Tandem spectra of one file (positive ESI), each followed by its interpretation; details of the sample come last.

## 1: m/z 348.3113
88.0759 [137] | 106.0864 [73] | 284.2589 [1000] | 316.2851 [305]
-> Fragment formulas: 316.2851 C18H38NO3+, 284.2589 C17H34NO2+, 106.0864 C4H12NO2+, 88.0759 C4H10NO+. Composition C19H42NO4+; not identified further. Eluted at 6.9 min.

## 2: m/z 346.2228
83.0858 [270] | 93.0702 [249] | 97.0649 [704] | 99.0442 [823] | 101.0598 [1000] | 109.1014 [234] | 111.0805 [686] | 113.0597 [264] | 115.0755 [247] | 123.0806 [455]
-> Composition C17H32NO6+; not identified further. Eluted at 6.4 min.

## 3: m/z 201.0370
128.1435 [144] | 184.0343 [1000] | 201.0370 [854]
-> Composition C12H9OS+; not identified further. Eluted at 6.2 min.
Chance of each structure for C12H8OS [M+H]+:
  Dibenzothiophene 5-Oxide, [O-][s+]1c2ccccc2c2ccccc21 (0.47)
  not listed (0.53)

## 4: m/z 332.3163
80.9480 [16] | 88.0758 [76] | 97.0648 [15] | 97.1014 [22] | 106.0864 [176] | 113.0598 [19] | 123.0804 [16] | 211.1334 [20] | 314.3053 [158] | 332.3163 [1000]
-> Ion C19H42NO3+, likely [M+H]+ of C19H41NO3; structure open. Eluted at 6.8 min.

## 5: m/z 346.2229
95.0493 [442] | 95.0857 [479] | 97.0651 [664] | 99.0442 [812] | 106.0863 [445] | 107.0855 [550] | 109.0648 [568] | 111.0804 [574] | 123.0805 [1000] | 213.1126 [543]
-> Composition C17H32NO6+; not identified further. Eluted at 6.8 min.

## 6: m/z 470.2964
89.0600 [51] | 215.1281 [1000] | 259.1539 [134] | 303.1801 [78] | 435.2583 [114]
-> Ion C21H44NO10+, likely [M+NH4]+ of C21H40O10; structure open. Eluted at 6.3 min.
Chance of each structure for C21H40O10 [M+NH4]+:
  O=C(O)CCCCCCCC(=O)OCCOCCOCCOCCOCCOCCO (in silico) (0.21)
  not listed (0.79)

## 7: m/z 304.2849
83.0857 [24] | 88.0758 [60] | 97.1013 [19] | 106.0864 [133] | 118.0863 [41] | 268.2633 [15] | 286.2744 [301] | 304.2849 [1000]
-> Main product ions: 286.2744 C17H36NO2+, 118.0863 C5H12NO2+, 106.0864 C4H12NO2+, 97.1013 C7H13+, 88.0758 C4H10NO+, 83.0857 C6H11+. Ion C17H38NO3+, likely [M+H]+ of C17H37NO3; structure open. Likely class: Organonitrogen compounds. Eluted at 6.0 min.
Chance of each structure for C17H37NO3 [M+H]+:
  CCCCCCCCCCCC(O)CN(CCO)CCO (in silico) (0.14)
  CCCCCCCCCC(O)CCCN(CCO)CCO (in silico) (0.03)
  not listed (0.83)

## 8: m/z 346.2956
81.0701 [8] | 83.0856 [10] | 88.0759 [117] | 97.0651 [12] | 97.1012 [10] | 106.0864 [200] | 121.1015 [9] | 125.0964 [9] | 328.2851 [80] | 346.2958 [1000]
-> Fragments: 328.2851 C19H38NO3+, 106.0864 C4H12NO2+, 88.0759 C4H10NO+. Composition C19H40NO4+; not identified further. Likely class: Fatty Acyls. Eluted at 6.7 min.

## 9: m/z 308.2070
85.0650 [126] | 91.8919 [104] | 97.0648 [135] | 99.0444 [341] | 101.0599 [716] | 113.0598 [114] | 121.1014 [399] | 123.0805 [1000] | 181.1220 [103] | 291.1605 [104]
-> Fragments: 121.1014 C9H13+, 101.0599 C5H9O2+, 99.0444 C5H7O2+, 97.0648 C6H9O+. Ion C14H30NO6+, likely [M+NH4]+ of C14H26O6; structure open. Eluted at 6.1 min.

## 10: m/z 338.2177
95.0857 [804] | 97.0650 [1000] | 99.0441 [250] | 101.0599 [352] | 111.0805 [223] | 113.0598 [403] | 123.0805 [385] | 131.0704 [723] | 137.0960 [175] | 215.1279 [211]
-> Ion C15H32NO7+, likely [M+NH4]+ of C15H28O7; structure open. Eluted at 6.6 min.

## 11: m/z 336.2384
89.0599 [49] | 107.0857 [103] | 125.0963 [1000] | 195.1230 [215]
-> Assigned ions: 195.1230 C8H19O5+, 125.0963 C8H13O+, 107.0857 C8H11+, 89.0599 C4H9O2+. Composition C16H34NO6+; not identified further. Likely class: Organooxygen compounds. Eluted at 6.4 min.

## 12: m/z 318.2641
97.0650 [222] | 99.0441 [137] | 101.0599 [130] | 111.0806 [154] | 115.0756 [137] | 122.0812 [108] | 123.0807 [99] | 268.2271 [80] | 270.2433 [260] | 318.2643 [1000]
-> Main product ions: 270.2433 C16H32NO2+, 97.0650 C6H9O+. Formula only (level 4): ion C17H36NO4+; adduct uncertain. Eluted at 6.1 min.

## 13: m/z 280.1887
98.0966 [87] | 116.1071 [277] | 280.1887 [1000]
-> Composition C14H27NNaO3+; not identified further. Another ion of the same compound would help confirm this. Eluted at 7.0 min.

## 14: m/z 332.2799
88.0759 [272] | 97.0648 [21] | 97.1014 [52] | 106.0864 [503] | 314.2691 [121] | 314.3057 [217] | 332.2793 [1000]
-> Ion C18H38NO4+, likely [M+H]+ of C18H37NO4; structure open. Likely class: Fatty Acyls. Eluted at 6.8 min.
Chance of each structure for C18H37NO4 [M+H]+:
  O=C(CCCCCCCCCCCCCO)N(CCO)CCO (in silico) (0.07)
  CCCCCCC(O)CCCCCCC(=O)N(CCO)CCO (in silico) (0.03)
  not listed (0.90)

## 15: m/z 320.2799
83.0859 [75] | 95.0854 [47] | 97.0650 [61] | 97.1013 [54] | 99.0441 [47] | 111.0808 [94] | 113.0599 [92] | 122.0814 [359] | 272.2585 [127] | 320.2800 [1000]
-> Ion formula probably C17H38NO4+. Eluted at 6.7 min.

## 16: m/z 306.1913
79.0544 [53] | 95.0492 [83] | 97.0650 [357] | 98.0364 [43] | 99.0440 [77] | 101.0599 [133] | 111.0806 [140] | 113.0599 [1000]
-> Ion C14H28NO6+, likely [M+NH4]+ of C14H24O6; structure open. Eluted at 6.5 min.

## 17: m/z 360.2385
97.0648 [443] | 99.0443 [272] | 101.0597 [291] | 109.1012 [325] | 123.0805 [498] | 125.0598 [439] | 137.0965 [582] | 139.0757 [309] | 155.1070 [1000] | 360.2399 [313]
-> Ion C18H34NO6+, likely [M+NH4]+ of C18H30O6; structure open. Eluted at 6.2 min.

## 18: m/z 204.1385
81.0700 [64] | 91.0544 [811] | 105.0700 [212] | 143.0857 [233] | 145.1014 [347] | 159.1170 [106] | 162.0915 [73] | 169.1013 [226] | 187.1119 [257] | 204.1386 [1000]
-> Fragment formulas: 145.1014 C11H13+, 91.0544 C7H7+. Composition C13H18NO+; not identified further. Eluted at 6.9 min.

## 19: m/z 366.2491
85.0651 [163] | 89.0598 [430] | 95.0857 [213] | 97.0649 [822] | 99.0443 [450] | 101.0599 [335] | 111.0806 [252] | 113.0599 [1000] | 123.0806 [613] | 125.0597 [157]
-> Ion C17H36NO7+, likely [M+NH4]+ of C17H32O7; structure open. Eluted at 6.6 min.

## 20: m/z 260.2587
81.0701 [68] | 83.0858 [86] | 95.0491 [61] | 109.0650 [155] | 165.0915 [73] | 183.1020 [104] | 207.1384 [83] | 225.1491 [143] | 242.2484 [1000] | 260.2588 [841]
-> Composition C15H34NO2+; not identified further. Eluted at 6.5 min.

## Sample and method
Source given for the study: Ocean Environmental Samples
Mass spectrometer: Q Exactive
Method: Q Exactive LC-MS
Project: 220420 PlumesBlooms EnvMetabOrbi
Keywords: Ocean
MassIVE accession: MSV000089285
